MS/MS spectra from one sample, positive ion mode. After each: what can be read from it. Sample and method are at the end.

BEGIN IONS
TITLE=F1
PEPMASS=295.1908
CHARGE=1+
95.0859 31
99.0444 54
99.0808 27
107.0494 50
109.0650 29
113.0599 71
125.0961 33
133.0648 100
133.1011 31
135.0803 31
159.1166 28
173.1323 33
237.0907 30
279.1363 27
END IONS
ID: Likely formula C17H26O4 ([M+H]+, ion C17H27O4+). Confidence 0.94. Retention 172 s.
Peaks:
- 95.0859: C7H11+
- 99.0444: C5H7O2+
- 99.0808: C6H11O+
- 107.0494: C7H7O+
- 109.0650: C7H9O+
- 113.0599: C6H9O2+
- 133.0648: C9H9O+
- 159.1166: C12H15+
- 173.1323: C13H17+

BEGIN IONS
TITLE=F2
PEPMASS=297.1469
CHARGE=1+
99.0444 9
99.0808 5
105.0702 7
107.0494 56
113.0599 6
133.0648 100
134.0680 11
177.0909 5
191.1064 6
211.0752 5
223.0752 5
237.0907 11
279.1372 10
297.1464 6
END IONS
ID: The ion is C19H21O3+. Confidence 1.00. Retention 173 s.
Peaks:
- 99.0444: C5H7O2+
- 99.0808: C6H11O+
- 105.0702: C8H9+
- 107.0494: C7H7O+
- 113.0599: C6H9O2+
- 133.0648: C9H9O+
- 177.0909: C11H13O2+
- 191.1064: C12H15O2+
- 211.0752: C14H11O2+ (C5H10O lost)
- 223.0752: C15H11O2+ (C4H10O lost)
- 237.0907: C16H13O2+ (C3H8O lost)
- 279.1372: C19H19O2+ (H2O lost)
- 297.1464: C19H21O3+ (precursor)

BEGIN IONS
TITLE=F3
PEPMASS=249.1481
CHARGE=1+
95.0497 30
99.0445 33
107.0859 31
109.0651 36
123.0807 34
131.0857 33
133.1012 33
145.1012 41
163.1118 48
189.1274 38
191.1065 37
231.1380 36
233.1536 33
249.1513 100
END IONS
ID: No annotation. Retention 174 s.

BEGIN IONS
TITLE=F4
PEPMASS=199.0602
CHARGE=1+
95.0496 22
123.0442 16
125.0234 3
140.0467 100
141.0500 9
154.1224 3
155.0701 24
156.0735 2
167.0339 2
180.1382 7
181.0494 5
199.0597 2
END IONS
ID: Putatively Syringic acid (C9H10O5, [M+H]+): OC(=O)c1cc(OC)c(O)c(OC)c1. Belongs to Benzenoids / Benzene and substituted derivatives. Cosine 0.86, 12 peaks. Retention 174 s.
Peaks:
- 95.0496: C6H7O+
- 123.0442: C7H7O2+ (C2H4O3 lost)
- 125.0234: C6H5O3+ (C3H6O2 lost)
- 140.0467: C7H8O3+•
- 155.0701: C8H11O3+ (CO2 lost)
- 167.0339: C8H7O4+ (CH4O lost)
- 181.0494: C9H9O4+ (H2O lost)
- 199.0597: C9H11O5+ (precursor)

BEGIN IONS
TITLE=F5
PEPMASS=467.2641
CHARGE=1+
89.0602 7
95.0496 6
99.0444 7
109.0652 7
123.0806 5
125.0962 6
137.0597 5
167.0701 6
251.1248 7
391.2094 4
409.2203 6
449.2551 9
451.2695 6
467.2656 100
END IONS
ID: Level 4: C25H39O8+. Retention 174 s.
Peaks:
- 89.0602: C4H9O2+
- 95.0496: C6H7O+
- 99.0444: C5H7O2+
- 109.0652: C7H9O+
- 137.0597: C8H9O2+
- 167.0701: C9H11O3+
- 409.2203: C22H33O7+ (C3H6O lost)
- 449.2551: C25H37O7+ (H2O lost)
- 467.2656: C25H39O8+ (precursor)

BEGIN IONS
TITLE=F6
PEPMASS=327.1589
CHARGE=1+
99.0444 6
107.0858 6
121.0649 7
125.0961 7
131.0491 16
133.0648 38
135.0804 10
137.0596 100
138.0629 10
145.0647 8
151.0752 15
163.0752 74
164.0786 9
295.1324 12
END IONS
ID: The ion is C20H23O4+. Confidence 1.00. Retention 176 s.
Peaks:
- 99.0444: C5H7O2+
- 107.0858: C8H11+
- 121.0649: C8H9O+
- 131.0491: C9H7O+
- 133.0648: C9H9O+
- 137.0596: C8H9O2+
- 145.0647: C10H9O+
- 151.0752: C9H11O2+
- 163.0752: C10H11O2+
- 295.1324: C19H19O3+ (CH4O lost)
Candidates, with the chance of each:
- Secoisolariciresinol, COc1cc(CC(CO)C(CO)Cc2ccc(O)c(OC)c2)ccc1O as [M+H-2H2O]+, p=30%
- COc1ccc2c(c1)CC(C1COc3ccc(OC)cc3C1)CO2 as [M+H]+, p=3%
- something else, p=67%

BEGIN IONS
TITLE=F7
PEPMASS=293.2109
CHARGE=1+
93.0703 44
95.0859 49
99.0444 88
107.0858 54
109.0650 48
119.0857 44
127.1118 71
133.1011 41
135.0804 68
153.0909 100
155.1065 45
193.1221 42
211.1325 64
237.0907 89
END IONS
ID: Likely formula C18H28O3 ([M+H]+, ion C18H29O3+). Confidence 0.92. Retention 178 s.
Peaks:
- 93.0703: C7H9+
- 95.0859: C7H11+
- 99.0444: C5H7O2+
- 107.0858: C8H11+
- 109.0650: C7H9O+
- 119.0857: C9H11+
- 127.1118: C8H15O+
- 153.0909: C9H13O2+
- 155.1065: C9H15O2+
- 193.1221: C12H17O2+
- 211.1325: C12H19O3+ (C6H10 lost)

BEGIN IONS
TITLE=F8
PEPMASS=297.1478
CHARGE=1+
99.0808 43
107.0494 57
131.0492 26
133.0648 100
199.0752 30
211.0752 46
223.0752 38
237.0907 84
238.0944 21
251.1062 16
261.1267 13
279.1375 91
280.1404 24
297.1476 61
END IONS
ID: Likely formula C19H20O3 ([M+H]+, ion C19H21O3+). Confidence 0.97. Retention 179 s.
Peaks:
- 99.0808: C6H11O+
- 107.0494: C7H7O+
- 131.0492: C9H7O+
- 133.0648: C9H9O+
- 199.0752: C13H11O2+ (C6H10O lost)
- 211.0752: C14H11O2+ (C5H10O lost)
- 223.0752: C15H11O2+ (C4H10O lost)
- 237.0907: C16H13O2+ (C3H8O lost)
- 251.1062: C17H15O2+ (C2H6O lost)
- 261.1267: C19H17O+ (2 H2O lost)
- 279.1375: C19H19O2+ (H2O lost)
- 297.1476: C19H21O3+ (precursor)

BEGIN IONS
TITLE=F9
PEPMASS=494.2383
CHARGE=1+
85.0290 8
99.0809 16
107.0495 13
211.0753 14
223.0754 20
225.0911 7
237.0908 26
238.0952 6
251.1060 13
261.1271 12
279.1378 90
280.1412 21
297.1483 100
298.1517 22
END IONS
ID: Likely formula C25H32O9 ([M+NH4]+, ion C25H36NO9+). Confidence 1.00. Retention 181 s.
Peaks:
- 85.0290: C4H5O2+
- 99.0809: C6H11O+
- 107.0495: C7H7O+
- 211.0753: C14H11O2+
- 223.0754: C15H11O2+
- 225.0911: C15H13O2+
- 237.0908: C16H13O2+
- 251.1060: C17H15O2+
- 261.1271: C19H17O+
- 297.1483: C19H21O3+

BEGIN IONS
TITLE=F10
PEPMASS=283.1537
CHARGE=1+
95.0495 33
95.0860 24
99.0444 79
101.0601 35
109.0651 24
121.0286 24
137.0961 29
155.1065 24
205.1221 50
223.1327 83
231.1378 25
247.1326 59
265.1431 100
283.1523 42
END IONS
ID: The ion is C15H23O5+. Confidence 1.00. Retention 181 s.
Peaks:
- 95.0495: C6H7O+
- 95.0860: C7H11+
- 99.0444: C5H7O2+
- 101.0601: C5H9O2+
- 109.0651: C7H9O+
- 121.0286: C7H5O2+
- 137.0961: C9H13O+
- 155.1065: C9H15O2+
- 205.1221: C13H17O2+ (C2H6O3 lost)
- 223.1327: C13H19O3+ (C2H4O2 lost)
- 247.1326: C15H19O3+ (2 H2O lost)
- 265.1431: C15H21O4+ (H2O lost)
- 283.1523: C15H23O5+ (precursor)

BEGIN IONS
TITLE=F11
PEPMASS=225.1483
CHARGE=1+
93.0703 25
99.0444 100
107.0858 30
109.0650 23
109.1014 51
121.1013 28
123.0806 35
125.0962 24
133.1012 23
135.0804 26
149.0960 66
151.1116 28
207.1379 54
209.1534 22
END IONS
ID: The ion is C13H21O3+. Confidence 1.00. Retention 181 s.
Peaks:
- 93.0703: C7H9+
- 99.0444: C5H7O2+
- 107.0858: C8H11+
- 109.0650: C7H9O+
- 109.1014: C8H13+
- 151.1116: C10H15O+ (C3H6O2 lost)
- 207.1379: C13H19O2+ (H2O lost)

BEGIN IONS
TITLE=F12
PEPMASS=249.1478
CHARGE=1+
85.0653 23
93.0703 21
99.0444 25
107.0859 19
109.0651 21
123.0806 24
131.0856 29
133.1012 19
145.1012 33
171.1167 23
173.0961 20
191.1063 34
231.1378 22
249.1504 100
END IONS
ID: No confident match or formula. Retention 182 s.

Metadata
Listed for the study as a whole: Homo sapiens, environmental samples
Acquired on: Orbitrap (Q-Exactive)
Study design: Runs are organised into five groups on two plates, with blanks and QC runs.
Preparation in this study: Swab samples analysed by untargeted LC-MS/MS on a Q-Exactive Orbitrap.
Material: swab
MassIVE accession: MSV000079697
